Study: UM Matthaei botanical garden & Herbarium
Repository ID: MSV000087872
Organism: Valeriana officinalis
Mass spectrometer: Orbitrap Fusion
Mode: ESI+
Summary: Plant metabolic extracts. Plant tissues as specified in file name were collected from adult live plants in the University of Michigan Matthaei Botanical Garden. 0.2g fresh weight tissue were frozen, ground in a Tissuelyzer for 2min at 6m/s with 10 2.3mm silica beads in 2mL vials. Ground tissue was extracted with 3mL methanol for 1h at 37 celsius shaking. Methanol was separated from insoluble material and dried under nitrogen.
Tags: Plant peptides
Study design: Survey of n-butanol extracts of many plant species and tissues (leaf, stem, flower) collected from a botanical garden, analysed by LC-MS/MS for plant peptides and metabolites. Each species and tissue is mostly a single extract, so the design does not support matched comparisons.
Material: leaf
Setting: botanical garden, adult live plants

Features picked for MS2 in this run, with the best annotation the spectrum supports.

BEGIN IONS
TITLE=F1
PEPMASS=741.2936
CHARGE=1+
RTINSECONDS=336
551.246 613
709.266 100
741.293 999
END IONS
The ion is best explained as C42H36F3N8O2+.
Assigned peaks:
m/z 741.293 C42H36F3N8O2+ (precursor)
m/z 709.266 C41H32F3N8O+

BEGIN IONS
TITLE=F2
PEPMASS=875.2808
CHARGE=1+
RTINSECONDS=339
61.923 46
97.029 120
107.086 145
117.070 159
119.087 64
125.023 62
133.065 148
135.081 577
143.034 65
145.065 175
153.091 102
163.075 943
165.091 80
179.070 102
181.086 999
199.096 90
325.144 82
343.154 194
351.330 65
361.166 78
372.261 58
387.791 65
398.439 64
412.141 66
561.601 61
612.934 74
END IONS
The ion is C38H51O23+.
Assigned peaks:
m/z 361.166 C20H25O6+
m/z 343.154 C20H23O5+
m/z 325.144 C20H21O4+
m/z 181.086 C10H13O3+
m/z 179.070 C10H11O3+
m/z 165.091 C10H13O2+
m/z 163.075 C10H11O2+
m/z 153.091 C9H13O2+
m/z 145.065 C10H9O+
m/z 143.034 C6H7O4+
m/z 135.081 C9H11O+
m/z 133.065 C9H9O+
m/z 125.023 C6H5O3+
m/z 119.087 C9H11+
m/z 117.070 C9H9+
m/z 107.086 C8H11+
m/z 97.029 C5H5O2+

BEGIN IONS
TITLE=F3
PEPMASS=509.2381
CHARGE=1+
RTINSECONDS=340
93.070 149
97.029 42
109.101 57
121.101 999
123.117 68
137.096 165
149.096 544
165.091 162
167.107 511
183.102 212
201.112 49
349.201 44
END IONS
The ion is C26H37O10+.
Assigned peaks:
m/z 349.201 C20H29O5+
m/z 201.112 C10H17O4+
m/z 183.102 C10H15O3+
m/z 167.107 C10H15O2+
m/z 165.091 C10H13O2+
m/z 149.096 C10H13O+
m/z 137.096 C9H13O+
m/z 123.117 C9H15+
m/z 121.101 C9H13+
m/z 109.101 C8H13+
m/z 97.029 C5H5O2+
m/z 93.070 C7H9+

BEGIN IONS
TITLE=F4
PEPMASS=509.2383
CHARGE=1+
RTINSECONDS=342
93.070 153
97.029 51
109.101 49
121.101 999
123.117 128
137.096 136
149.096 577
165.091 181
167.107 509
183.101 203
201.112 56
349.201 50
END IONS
The ion is C26H37O10+.
Assigned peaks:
m/z 183.101 C10H15O3+
m/z 167.107 C10H15O2+
m/z 165.091 C10H13O2+
m/z 149.096 C10H13O+
m/z 137.096 C9H13O+
m/z 123.117 C9H15+
m/z 121.101 C9H13+
m/z 109.101 C8H13+
m/z 97.029 C5H5O2+
m/z 93.070 C7H9+

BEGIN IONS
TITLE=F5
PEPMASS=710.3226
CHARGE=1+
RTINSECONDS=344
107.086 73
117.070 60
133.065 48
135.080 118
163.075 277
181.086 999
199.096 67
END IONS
Likely formula C31H48O17 ([M+NH4]+, ion C31H52NO17+).
Assigned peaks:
m/z 181.086 C10H13O3+
m/z 163.075 C10H11O2+
m/z 135.080 C9H11O+
m/z 133.065 C9H9O+
m/z 117.070 C9H9+
m/z 107.086 C8H11+

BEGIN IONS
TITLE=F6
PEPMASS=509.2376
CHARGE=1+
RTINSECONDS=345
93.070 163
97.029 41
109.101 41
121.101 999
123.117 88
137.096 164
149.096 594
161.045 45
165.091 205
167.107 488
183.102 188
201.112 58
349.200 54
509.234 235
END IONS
The ion is C26H37O10+.
Assigned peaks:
m/z 183.102 C10H15O3+
m/z 167.107 C10H15O2+
m/z 165.091 C10H13O2+
m/z 161.045 C6H9O5+
m/z 149.096 C10H13O+
m/z 137.096 C9H13O+
m/z 123.117 C9H15+
m/z 121.101 C9H13+
m/z 109.101 C8H13+
m/z 97.029 C5H5O2+
m/z 93.070 C7H9+

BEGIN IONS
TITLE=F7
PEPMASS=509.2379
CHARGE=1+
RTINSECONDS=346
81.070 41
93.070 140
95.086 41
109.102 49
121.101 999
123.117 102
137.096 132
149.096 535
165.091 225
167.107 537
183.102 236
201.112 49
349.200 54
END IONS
The ion is C26H37O10+.
Assigned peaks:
m/z 183.102 C10H15O3+
m/z 167.107 C10H15O2+
m/z 165.091 C10H13O2+
m/z 149.096 C10H13O+
m/z 137.096 C9H13O+
m/z 123.117 C9H15+
m/z 121.101 C9H13+
m/z 109.102 C8H13+
m/z 95.086 C7H11+
m/z 93.070 C7H9+
m/z 81.070 C6H9+

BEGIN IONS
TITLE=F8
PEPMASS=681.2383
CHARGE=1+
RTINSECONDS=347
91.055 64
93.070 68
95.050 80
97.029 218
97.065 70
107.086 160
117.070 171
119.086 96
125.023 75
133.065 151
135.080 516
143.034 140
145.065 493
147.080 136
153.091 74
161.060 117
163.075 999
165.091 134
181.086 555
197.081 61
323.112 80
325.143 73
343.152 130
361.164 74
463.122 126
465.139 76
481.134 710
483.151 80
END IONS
The ion is C32H41O16+.
Assigned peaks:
m/z 483.151 C22H27O12+
m/z 481.134 C22H25O12+
m/z 465.139 C22H25O11+
m/z 197.081 C10H13O4+
m/z 181.086 C10H13O3+
m/z 165.091 C10H13O2+
m/z 163.075 C10H11O2+
m/z 161.060 C10H9O2+
m/z 153.091 C9H13O2+
m/z 147.080 C10H11O+
m/z 145.065 C10H9O+
m/z 143.034 C6H7O4+
m/z 135.080 C9H11O+
m/z 133.065 C9H9O+
m/z 125.023 C6H5O3+
m/z 119.086 C9H11+
m/z 117.070 C9H9+
m/z 107.086 C8H11+
m/z 97.065 C6H9O+
m/z 97.029 C5H5O2+
m/z 95.050 C6H7O+
m/z 93.070 C7H9+
m/z 91.055 C7H7+

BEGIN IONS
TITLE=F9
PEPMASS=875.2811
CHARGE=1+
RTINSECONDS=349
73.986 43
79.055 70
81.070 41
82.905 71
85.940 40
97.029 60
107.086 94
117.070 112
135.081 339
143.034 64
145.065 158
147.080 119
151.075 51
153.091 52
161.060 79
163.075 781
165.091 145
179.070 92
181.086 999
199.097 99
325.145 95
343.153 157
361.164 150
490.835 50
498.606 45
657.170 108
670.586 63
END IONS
The ion is C38H51O23+.
Assigned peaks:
m/z 657.170 C28H33O18+
m/z 325.145 C20H21O4+
m/z 199.097 C10H15O4+
m/z 181.086 C10H13O3+
m/z 179.070 C10H11O3+
m/z 165.091 C10H13O2+
m/z 163.075 C10H11O2+
m/z 161.060 C10H9O2+
m/z 153.091 C9H13O2+
m/z 151.075 C9H11O2+
m/z 147.080 C10H11O+
m/z 145.065 C10H9O+
m/z 143.034 C6H7O4+
m/z 135.081 C9H11O+
m/z 117.070 C9H9+
m/z 107.086 C8H11+
m/z 97.029 C5H5O2+
m/z 81.070 C6H9+
m/z 79.055 C6H7+

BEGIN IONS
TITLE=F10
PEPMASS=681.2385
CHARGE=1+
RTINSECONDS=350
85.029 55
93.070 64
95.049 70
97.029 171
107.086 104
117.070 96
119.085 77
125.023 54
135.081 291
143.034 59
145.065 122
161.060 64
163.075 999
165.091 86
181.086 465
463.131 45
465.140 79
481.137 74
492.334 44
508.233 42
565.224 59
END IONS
The ion is C32H41O16+.
Assigned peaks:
m/z 481.137 C22H25O12+
m/z 465.140 C22H25O11+
m/z 463.131 C15H27O16+
m/z 181.086 C10H13O3+
m/z 165.091 C10H13O2+
m/z 163.075 C10H11O2+
m/z 161.060 C10H9O2+
m/z 145.065 C10H9O+
m/z 143.034 C6H7O4+
m/z 135.081 C9H11O+
m/z 125.023 C6H5O3+
m/z 119.085 C9H11+
m/z 117.070 C9H9+
m/z 107.086 C8H11+
m/z 97.029 C5H5O2+
m/z 95.049 C6H7O+
m/z 93.070 C7H9+
m/z 85.029 C4H5O2+

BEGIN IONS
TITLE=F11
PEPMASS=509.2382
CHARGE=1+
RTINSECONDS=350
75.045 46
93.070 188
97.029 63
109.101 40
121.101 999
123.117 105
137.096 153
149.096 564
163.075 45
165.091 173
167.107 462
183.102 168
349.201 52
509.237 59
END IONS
The ion is C26H37O10+.
Assigned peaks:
m/z 509.237 C26H37O10+ (precursor)
m/z 183.102 C10H15O3+
m/z 167.107 C10H15O2+
m/z 165.091 C10H13O2+
m/z 163.075 C10H11O2+
m/z 149.096 C10H13O+
m/z 137.096 C9H13O+
m/z 123.117 C9H15+
m/z 121.101 C9H13+
m/z 109.101 C8H13+
m/z 97.029 C5H5O2+
m/z 93.070 C7H9+
m/z 75.045 C3H7O2+

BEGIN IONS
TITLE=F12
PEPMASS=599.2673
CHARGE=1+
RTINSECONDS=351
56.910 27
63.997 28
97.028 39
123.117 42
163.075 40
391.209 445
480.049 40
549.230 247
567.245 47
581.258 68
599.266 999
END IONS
C27H36FN10O3S+ fits the precursor and fragments; [M+H]+ of C27H35FN10O3S. Structure not assigned.
Assigned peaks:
m/z 599.266 C27H36FN10O3S+ (precursor)
m/z 581.258 C27H34FN10O2S+
m/z 567.245 C26H32FN10O2S+
m/z 549.230 C26H31N9O3S+•
m/z 163.075 C10H11O2+
m/z 123.117 C9H15+
m/z 97.028 C5H5O2+

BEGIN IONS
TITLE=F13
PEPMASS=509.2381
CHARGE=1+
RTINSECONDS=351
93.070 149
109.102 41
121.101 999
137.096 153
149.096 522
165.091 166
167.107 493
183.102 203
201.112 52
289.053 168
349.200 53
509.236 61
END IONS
The ion is C26H37O10+.
Assigned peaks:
m/z 509.236 C26H37O10+ (precursor)
m/z 201.112 C10H17O4+
m/z 183.102 C10H15O3+
m/z 167.107 C10H15O2+
m/z 165.091 C10H13O2+
m/z 149.096 C10H13O+
m/z 137.096 C9H13O+
m/z 121.101 C9H13+
m/z 109.102 C8H13+
m/z 93.070 C7H9+

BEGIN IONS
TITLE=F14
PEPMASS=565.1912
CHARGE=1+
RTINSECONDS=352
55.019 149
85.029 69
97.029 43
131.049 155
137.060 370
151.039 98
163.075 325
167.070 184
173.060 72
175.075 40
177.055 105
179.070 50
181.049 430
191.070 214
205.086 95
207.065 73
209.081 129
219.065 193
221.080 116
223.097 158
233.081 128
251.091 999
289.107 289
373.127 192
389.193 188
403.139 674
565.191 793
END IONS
The ion is C27H33O13+. Class: Lignan glycosides.
Assigned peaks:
m/z 565.191 C27H33O13+ (precursor)
m/z 403.139 C21H23O8+
m/z 251.091 C13H15O5+
m/z 223.097 C12H15O4+
m/z 219.065 C12H11O4+
m/z 209.081 C11H13O4+
m/z 191.070 C11H11O3+
m/z 181.049 C9H9O4+
m/z 179.070 C10H11O3+
m/z 177.055 C10H9O3+
m/z 175.075 C11H11O2+
m/z 173.060 C11H9O2+
m/z 163.075 C10H11O2+
m/z 151.039 C8H7O3+
m/z 137.060 C8H9O2+
m/z 131.049 C9H7O+
m/z 97.029 C5H5O2+
m/z 85.029 C4H5O2+
m/z 55.019 C3H3O+

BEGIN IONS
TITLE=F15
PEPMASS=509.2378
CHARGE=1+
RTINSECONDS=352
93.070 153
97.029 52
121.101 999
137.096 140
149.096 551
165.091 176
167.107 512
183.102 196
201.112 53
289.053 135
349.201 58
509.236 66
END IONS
The ion is C26H37O10+.
Assigned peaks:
m/z 509.236 C26H37O10+ (precursor)
m/z 201.112 C10H17O4+
m/z 183.102 C10H15O3+
m/z 167.107 C10H15O2+
m/z 165.091 C10H13O2+
m/z 149.096 C10H13O+
m/z 137.096 C9H13O+
m/z 121.101 C9H13+
m/z 97.029 C5H5O2+
m/z 93.070 C7H9+

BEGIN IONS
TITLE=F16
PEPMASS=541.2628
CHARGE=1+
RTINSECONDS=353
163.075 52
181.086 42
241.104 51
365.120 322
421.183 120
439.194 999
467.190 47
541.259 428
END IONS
Likely formula C25H42O11 ([M+Na]+, ion C25H42NaO11+). Class: Prenol lipids.
Assigned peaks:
m/z 541.259 C25H42NaO11+ (precursor)
m/z 467.190 C21H32NaO10+
m/z 439.194 C20H32NaO9+
m/z 421.183 C20H30NaO8+
m/z 181.086 C10H13O3+

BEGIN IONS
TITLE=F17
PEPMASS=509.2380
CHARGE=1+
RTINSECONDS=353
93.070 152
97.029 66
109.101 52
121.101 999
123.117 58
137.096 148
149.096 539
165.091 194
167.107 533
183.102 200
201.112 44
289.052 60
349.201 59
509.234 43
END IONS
The ion is C26H37O10+.
Assigned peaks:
m/z 349.201 C20H29O5+
m/z 201.112 C10H17O4+
m/z 183.102 C10H15O3+
m/z 167.107 C10H15O2+
m/z 165.091 C10H13O2+
m/z 149.096 C10H13O+
m/z 137.096 C9H13O+
m/z 123.117 C9H15+
m/z 121.101 C9H13+
m/z 109.101 C8H13+
m/z 97.029 C5H5O2+
m/z 93.070 C7H9+

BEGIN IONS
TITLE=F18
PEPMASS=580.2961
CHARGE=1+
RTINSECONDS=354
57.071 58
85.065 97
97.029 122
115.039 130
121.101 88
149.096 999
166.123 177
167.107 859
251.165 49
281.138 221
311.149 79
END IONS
Likely formula C26H42O13 ([M+NH4]+, ion C26H46NO13+).
Assigned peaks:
m/z 311.149 C16H23O6+
m/z 251.165 C15H23O3+
m/z 167.107 C10H15O2+
m/z 166.123 C10H16NO+
m/z 149.096 C10H13O+
m/z 121.101 C9H13+
m/z 115.039 C5H7O3+
m/z 97.029 C5H5O2+
m/z 85.065 C5H9O+
m/z 57.071 C4H9+
Ranked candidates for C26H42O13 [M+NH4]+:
C=CC(C)(CCC=C(C)C(=O)O)OC1OCC(OC(=O)C(C)CC)C(OC2OC(CO)C(O)C(O)C2O)C1O, p=0.13
CC(C)CC(=O)OC1OC=C(COC2OC(COC3OCC(O)(CO)C3O)C(O)C(O)C2O)C2CCC(C)C12 (in silico), p=0.03
none of these, p=0.84

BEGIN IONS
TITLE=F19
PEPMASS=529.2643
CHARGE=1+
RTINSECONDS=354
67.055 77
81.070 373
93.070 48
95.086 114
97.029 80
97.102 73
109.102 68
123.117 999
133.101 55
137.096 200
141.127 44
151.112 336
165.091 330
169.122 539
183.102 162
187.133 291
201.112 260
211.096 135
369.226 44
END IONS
Likely formula C26H40O11 ([M+H]+, ion C26H41O11+).
Assigned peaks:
m/z 211.096 C11H15O4+
m/z 201.112 C10H17O4+
m/z 187.133 C10H19O3+
m/z 183.102 C10H15O3+
m/z 169.122 C10H17O2+
m/z 165.091 C10H13O2+
m/z 151.112 C10H15O+
m/z 141.127 C9H17O+
m/z 137.096 C9H13O+
m/z 133.101 C10H13+
m/z 123.117 C9H15+
m/z 109.102 C8H13+
m/z 97.102 C7H13+
m/z 97.029 C5H5O2+
m/z 95.086 C7H11+
m/z 93.070 C7H9+
m/z 81.070 C6H9+
m/z 67.055 C5H7+

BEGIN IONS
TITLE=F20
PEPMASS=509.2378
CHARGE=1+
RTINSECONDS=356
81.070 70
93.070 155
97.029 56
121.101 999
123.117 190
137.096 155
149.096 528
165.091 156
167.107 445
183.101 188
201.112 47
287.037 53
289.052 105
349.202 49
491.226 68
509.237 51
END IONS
The ion is C26H37O10+.
Assigned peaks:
m/z 509.237 C26H37O10+ (precursor)
m/z 349.202 C20H29O5+
m/z 201.112 C10H17O4+
m/z 183.101 C10H15O3+
m/z 167.107 C10H15O2+
m/z 165.091 C10H13O2+
m/z 149.096 C10H13O+
m/z 137.096 C9H13O+
m/z 123.117 C9H15+
m/z 121.101 C9H13+
m/z 97.029 C5H5O2+
m/z 93.070 C7H9+
m/z 81.070 C6H9+

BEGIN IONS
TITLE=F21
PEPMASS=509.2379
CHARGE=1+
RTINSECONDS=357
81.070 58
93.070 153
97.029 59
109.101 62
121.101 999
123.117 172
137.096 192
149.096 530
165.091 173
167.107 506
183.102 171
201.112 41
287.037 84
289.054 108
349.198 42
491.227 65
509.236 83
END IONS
The ion is C26H37O10+.
Assigned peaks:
m/z 509.236 C26H37O10+ (precursor)
m/z 201.112 C10H17O4+
m/z 183.102 C10H15O3+
m/z 167.107 C10H15O2+
m/z 165.091 C10H13O2+
m/z 149.096 C10H13O+
m/z 137.096 C9H13O+
m/z 123.117 C9H15+
m/z 121.101 C9H13+
m/z 109.101 C8H13+
m/z 97.029 C5H5O2+
m/z 93.070 C7H9+
m/z 81.070 C6H9+

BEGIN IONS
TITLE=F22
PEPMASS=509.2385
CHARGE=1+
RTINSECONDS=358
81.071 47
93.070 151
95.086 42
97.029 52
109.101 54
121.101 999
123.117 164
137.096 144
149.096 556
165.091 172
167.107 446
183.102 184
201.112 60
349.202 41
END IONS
The ion is C26H37O10+.
Assigned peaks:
m/z 349.202 C20H29O5+
m/z 201.112 C10H17O4+
m/z 183.102 C10H15O3+
m/z 167.107 C10H15O2+
m/z 165.091 C10H13O2+
m/z 149.096 C10H13O+
m/z 137.096 C9H13O+
m/z 123.117 C9H15+
m/z 121.101 C9H13+
m/z 109.101 C8H13+
m/z 97.029 C5H5O2+
m/z 95.086 C7H11+
m/z 93.070 C7H9+
m/z 81.071 C6H9+
